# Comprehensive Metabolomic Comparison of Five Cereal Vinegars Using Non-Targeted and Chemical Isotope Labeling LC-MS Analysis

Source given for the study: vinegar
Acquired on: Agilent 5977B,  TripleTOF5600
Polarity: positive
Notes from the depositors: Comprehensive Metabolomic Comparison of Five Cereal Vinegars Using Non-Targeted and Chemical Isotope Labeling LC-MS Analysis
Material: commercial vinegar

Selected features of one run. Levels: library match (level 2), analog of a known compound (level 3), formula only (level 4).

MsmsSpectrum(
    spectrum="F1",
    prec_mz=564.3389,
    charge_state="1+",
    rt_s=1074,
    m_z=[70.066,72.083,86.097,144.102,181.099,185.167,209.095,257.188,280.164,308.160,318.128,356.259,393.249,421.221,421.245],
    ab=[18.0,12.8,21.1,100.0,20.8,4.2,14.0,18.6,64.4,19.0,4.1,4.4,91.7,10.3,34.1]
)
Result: Ion C28H46N5O7+, likely [M+H]+ of C28H45N5O7; structure open.
Peak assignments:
- 70.066 C4H8N+
- 86.097 C5H12N+
- 144.102 C7H14NO2+
- 209.095 C15H13O+
- 280.164 C14H22N3O3+
- 308.160 C15H22N3O4+
- 318.128 C12H20N3O7+
- 356.259 C23H34NO2+
- 393.249 C20H33N4O4+ (loss of C8H13NO3)
- 421.221 C23H33O7+ (loss of C5H13N5)
- 421.245 C21H33N4O5+ (loss of C7H13NO2)

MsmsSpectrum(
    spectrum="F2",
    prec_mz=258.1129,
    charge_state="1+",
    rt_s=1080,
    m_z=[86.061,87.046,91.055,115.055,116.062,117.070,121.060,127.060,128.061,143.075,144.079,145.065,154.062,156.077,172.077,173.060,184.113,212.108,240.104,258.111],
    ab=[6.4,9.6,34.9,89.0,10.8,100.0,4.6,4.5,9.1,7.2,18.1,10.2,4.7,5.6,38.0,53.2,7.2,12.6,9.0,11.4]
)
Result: Composition C15H16NO3+; not identified further.
Peak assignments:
- 86.061 C4H8NO+ (loss of C11H8O2)
- 91.055 C7H7+ (loss of C8H9NO3)
- 115.055 C9H7+ (loss of C6H9NO3)
- 116.062 C9H8+•
- 117.070 C9H9+ (loss of C6H7NO3)
- 145.065 C10H9O+ (loss of C5H7NO2)
- 173.060 C11H9O2+ (loss of C4H7NO)
- 184.113 C13H14N+ (loss of C2H2O3)
- 212.108 C14H14NO+ (loss of CH2O2)
- 258.111 C15H16NO3+ precursor

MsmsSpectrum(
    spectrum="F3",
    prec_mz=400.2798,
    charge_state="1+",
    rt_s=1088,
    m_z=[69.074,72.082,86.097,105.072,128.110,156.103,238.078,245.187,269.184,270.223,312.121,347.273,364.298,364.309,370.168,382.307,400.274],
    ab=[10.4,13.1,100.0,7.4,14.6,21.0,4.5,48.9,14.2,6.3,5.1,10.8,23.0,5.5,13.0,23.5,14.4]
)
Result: Ion C20H38N3O5+, likely [M+H]+ of C20H37N3O5; structure open.
Structure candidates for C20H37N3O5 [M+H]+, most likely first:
- 38% CCCCC(NC(=O)C(CC(C)C)NC(=O)C(CC(C)C)NC(C)=O)C(=O)O
- 5% CCCCC(NC(=O)C(CCCC)NC(=O)C(CCCC)NC(C)=O)C(=O)O
- 57% not listed
Peak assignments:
- 86.097 C5H12N+
- 245.187 C12H25N2O3+ (loss of C8H13NO2)
- 270.223 C19H28N+ (loss of CH10N2O5)

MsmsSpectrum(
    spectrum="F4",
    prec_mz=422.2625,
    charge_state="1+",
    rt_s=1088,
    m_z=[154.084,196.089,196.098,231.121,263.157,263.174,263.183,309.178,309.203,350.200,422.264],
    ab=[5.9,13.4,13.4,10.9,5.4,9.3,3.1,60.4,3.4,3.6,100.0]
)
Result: Ion C20H37N3NaO5+, likely [M+Na]+ of C20H37N3O5; structure open.
Peak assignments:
- 154.084 C6H13NNaO2+
- 196.089 C14H12O+•
- 196.098 C10H14NO3+
- 231.121 C9H20NaO5+ (loss of C11H17N3)
- 309.178 C14H26N2NaO4+ (loss of C6H11NO)
- 309.203 C16H30NaO4+ (loss of C4H7N3O)
- 422.264 C20H37N3NaO5+ precursor

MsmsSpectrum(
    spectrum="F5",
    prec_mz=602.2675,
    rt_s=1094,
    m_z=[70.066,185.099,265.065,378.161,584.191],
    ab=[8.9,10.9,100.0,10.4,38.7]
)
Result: No confident match or formula.

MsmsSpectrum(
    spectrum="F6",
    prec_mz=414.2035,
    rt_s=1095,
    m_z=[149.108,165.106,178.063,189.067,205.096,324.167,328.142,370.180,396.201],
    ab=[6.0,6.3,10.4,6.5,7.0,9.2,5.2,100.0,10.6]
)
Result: Unassigned.

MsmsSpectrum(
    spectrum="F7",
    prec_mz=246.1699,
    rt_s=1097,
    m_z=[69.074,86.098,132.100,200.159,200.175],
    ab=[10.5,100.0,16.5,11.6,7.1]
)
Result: No annotation.

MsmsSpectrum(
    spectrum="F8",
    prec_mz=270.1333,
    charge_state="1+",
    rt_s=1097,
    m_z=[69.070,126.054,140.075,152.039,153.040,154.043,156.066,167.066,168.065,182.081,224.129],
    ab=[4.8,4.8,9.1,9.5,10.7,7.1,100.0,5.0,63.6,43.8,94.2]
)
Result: Ion C13H20NO5+, likely [M+H]+ of C13H19NO5; structure open.
Peak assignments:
- 69.070 C5H9+
- 126.054 C6H8NO2+ (loss of C7H12O3)
- 156.066 C7H10NO3+ (loss of C6H10O2)
- 168.065 C8H10NO3+ (loss of C5H10O2)
- 182.081 C9H12NO3+ (loss of C4H8O2)
- 224.129 C12H18NO3+ (loss of CH2O2)

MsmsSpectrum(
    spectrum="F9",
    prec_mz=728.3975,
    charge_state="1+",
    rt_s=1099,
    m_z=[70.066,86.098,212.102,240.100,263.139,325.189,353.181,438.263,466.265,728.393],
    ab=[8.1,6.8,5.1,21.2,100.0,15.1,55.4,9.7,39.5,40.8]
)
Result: Ion C36H54N7O9+, likely [M+H]+ of C36H53N7O9; structure open.
Structure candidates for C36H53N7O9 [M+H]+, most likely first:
- 10% CCC(C)C(NC(=O)C(CCC(N)=O)NC(=O)C1CCC(=O)N1)C(=O)NC(C(=O)N1CCCC1C(=O)NC(Cc1ccccc1)C(=O)O)C(C)CC (in silico)
- 90% not listed
Peak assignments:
- 70.066 C4H8N+
- 212.102 C9H14N3O3+
- 263.139 C14H19N2O3+
- 728.393 C36H54N7O9+ precursor

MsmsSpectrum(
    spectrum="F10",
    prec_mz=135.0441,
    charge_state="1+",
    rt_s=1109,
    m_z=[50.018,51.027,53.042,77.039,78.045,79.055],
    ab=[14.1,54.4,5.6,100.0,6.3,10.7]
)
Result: Composition C8H7O2+; not identified further.
Peak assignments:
- 77.039 C6H5+ (loss of C2H2O2)
- 79.055 C6H7+ (loss of C2O2)

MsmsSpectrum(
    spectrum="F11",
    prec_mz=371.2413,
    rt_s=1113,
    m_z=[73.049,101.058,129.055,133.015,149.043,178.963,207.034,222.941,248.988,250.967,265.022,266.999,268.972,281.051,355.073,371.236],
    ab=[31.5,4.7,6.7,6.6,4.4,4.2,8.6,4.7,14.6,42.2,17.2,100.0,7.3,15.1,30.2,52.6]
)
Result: Unassigned.

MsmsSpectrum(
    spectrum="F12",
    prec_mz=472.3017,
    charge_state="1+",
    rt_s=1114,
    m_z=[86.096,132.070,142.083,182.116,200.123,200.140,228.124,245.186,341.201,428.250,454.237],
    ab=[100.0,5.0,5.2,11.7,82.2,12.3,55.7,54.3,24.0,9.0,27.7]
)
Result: Ion C23H42N3O7+, likely [M+H]+ of C23H41N3O7; structure open.
Peak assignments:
- 86.096 C5H12N+
- 200.140 C9H18N3O2+
- 228.124 C11H18NO4+
- 245.186 C12H25N2O3+
- 341.201 C21H27NO3+•

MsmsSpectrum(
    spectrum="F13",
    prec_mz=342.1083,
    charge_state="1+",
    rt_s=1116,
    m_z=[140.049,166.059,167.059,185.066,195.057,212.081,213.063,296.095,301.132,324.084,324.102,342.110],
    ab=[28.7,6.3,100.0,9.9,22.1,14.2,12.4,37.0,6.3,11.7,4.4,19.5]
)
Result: Ion C17H16N3O5+, likely [M+H]+ of C17H15N3O5; structure open.
Structure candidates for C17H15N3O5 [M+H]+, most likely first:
- 10% O=C(O)CCC(NC(=O)c1nccc2c1[nH]c1ccccc12)C(=O)O (in silico)
- 9% O=C(O)CCC(NC(=O)c1cc2c(cn1)[nH]c1ccccc12)C(=O)O (in silico)
- 81% not listed
Peak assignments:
- 140.049 C10H6N+
- 167.059 C11H7N2+ (loss of C6H9NO5)
- 212.081 C12H10N3O+ (loss of C5H6O4)
- 213.063 C9H11NO5+•
- 342.110 C17H16N3O5+ precursor

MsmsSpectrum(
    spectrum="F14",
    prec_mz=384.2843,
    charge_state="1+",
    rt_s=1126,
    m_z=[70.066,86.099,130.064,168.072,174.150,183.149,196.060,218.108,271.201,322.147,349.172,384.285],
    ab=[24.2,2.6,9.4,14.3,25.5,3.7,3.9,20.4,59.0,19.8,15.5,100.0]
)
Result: Composition C20H38N3O4+; not identified further.
Structure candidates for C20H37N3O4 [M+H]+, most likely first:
- 22% CCC(C)C(N)C(=O)NCC1CCC(C(=O)NC(CC(C)C)C(=O)O)CC1
- 18% CCC(C)C(N)C(=O)NCC1CCC(C(=O)NC(C(=O)O)C(C)CC)CC1
- 3% CCC(C)C(NC(=O)C1CCC(CNC(=O)C(N)CC(C)C)CC1)C(=O)O
- 57% not listed
Peak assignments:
- 70.066 C4H8N+
- 130.064 C9H8N+
- 174.150 C9H20NO2+
- 183.149 C10H19N2O+
- 196.060 C9H10NO4+ (loss of C11H28N2)
- 271.201 C14H27N2O3+ (loss of C6H11NO)
- 384.285 C20H38N3O4+ precursor

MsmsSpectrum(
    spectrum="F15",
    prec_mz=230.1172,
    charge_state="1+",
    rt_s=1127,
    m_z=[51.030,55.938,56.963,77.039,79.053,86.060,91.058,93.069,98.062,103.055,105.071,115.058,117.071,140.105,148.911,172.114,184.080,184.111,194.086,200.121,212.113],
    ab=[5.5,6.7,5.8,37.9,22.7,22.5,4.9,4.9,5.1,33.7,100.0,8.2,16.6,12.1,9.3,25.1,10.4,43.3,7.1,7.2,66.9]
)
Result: Ion C14H16NO2+, likely [M+H]+ of C14H15NO2; structure open.
Structure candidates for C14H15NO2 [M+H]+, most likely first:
- 30% Ganodine, O=Cc1ccc(CO)n1CCc1ccccc1
- 6% O=C(CO)c1cccn1CCc1ccccc1 (in silico)
- 64% not listed
Peak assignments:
- 77.039 C6H5+ (loss of C8H11NO2)
- 79.053 C6H7+ (loss of C8H9NO2)
- 86.060 C4H8NO+ (loss of C10H8O)
- 103.055 C8H7+ (loss of C6H9NO2)
- 105.071 C8H9+ (loss of C6H7NO2)
- 117.071 C9H9+ (loss of C5H7NO2)
- 184.111 C13H14N+ (loss of CH2O2)

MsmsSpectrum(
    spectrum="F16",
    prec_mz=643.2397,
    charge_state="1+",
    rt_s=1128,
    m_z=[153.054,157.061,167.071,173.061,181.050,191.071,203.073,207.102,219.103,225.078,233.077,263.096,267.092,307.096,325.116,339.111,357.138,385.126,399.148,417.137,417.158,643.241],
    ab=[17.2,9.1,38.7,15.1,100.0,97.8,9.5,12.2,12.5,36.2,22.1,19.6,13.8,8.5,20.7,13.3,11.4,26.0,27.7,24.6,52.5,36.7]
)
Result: C33H38O13, [M+H]+: HDPP-syringaresinol or an isomer (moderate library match). COc1cc(C(=O)C(CO)Oc2c(OC)cc(C3OCC4C(c5cc(OC)c(O)c(OC)c5)OCC34)cc2OC)cc(OC)c1O.
Peak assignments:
- 153.054 C8H9O3+
- 167.071 C9H11O3+
- 181.050 C9H9O4+
- 191.071 C11H11O3+
- 207.102 C12H15O3+
- 219.103 C13H15O3+
- 357.138 C13H25O11+
- 385.126 C21H21O7+
- 399.148 C15H27O12+
- 417.158 C15H29O13+
- 643.241 C33H39O13+ precursor

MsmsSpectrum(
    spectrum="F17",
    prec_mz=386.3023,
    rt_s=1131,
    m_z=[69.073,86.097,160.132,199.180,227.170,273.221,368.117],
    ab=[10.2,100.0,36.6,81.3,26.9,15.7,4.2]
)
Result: Unassigned.

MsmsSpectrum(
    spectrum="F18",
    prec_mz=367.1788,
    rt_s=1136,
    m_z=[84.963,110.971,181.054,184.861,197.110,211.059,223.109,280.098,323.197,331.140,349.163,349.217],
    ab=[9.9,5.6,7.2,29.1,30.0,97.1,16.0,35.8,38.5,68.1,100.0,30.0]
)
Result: No annotation.

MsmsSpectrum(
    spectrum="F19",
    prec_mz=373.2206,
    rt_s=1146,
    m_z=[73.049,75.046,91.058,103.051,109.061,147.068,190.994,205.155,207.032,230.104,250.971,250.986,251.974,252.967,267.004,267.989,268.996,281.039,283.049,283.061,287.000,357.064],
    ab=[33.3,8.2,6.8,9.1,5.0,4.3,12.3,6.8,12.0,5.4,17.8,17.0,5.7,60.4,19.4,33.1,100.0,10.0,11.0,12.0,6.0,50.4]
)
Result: Not annotated.

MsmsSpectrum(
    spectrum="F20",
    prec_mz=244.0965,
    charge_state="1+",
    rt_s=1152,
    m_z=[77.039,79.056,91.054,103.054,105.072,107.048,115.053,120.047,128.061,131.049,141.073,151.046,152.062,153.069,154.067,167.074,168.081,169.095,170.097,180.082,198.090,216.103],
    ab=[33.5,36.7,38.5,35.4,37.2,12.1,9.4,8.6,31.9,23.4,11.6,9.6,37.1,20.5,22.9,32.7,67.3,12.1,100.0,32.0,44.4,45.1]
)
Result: Ion C14H14NO3+, likely [M+H]+ of C14H13NO3; structure open.
Structure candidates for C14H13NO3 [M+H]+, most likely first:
- 49% 2-(2-formylpyrrol-1-yl)-3-phenylpropanoic acid, O=Cc1cccn1C(Cc1ccccc1)C(=O)O
- 51% not listed
Peak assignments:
- 77.039 C6H5+ (loss of C8H9NO3)
- 91.054 C7H7+ (loss of C7H7NO3)
- 103.054 C8H7+ (loss of C6H7NO3)
- 128.061 C10H8+•
- 131.049 C9H7O+ (loss of C5H7NO2)
- 152.062 C12H8+•
- 167.074 C12H9N+•
- 168.081 C12H10N+ (loss of C2H4O3)
- 170.097 C12H12N+ (loss of C2H2O3)
- 198.090 C13H12NO+ (loss of CH2O2)
- 216.103 C13H14NO2+ (loss of CO)

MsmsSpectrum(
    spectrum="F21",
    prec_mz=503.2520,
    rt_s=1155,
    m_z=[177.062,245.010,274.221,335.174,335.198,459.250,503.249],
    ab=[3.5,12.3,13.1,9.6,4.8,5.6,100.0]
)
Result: No confident match or formula.

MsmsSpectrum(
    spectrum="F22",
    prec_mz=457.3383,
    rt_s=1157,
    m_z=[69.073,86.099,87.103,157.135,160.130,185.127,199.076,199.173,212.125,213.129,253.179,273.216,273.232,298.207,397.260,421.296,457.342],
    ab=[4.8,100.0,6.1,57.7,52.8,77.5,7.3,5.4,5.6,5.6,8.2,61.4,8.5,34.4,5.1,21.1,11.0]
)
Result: No confident match or formula.

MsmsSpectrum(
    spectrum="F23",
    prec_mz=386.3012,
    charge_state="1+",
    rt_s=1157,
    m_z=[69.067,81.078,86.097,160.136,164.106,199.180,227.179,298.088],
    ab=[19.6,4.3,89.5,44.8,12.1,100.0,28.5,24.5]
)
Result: Ion C20H40N3O4+, likely [M+H]+ of C20H39N3O4; structure open. Class: Polypeptides.
Peak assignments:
- 86.097 C5H12N+
- 164.106 C10H14NO+
- 199.180 C11H23N2O+ (loss of C9H17NO3)
- 227.179 C17H23+ (loss of C3H17N3O4)

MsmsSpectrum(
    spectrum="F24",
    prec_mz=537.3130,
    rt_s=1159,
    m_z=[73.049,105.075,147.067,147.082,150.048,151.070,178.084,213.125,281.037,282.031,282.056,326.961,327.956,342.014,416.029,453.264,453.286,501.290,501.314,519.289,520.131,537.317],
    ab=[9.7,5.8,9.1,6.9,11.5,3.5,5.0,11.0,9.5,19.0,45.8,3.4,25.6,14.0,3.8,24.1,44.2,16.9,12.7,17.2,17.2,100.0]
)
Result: Unassigned.

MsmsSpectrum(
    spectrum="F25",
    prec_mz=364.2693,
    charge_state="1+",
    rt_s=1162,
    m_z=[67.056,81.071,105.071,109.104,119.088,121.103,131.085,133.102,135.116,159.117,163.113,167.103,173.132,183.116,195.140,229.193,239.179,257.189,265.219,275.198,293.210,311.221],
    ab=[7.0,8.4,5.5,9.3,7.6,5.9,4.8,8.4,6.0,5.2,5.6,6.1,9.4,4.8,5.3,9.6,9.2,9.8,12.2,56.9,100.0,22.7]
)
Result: Composition C18H38NO6+; not identified further. This ion alone may not settle the call.
Peak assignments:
- 81.071 C6H9+
- 131.085 C10H11+
- 133.102 C10H13+
- 135.116 C10H15+
- 159.117 C12H15+
- 173.132 C13H17+ (loss of C5H21NO6)
- 183.116 C14H15+ (loss of C4H23NO6)
- 293.210 C18H29O3+ (loss of H9NO3)
- 311.221 C18H31O4+ (loss of 2 H2O + NH3)
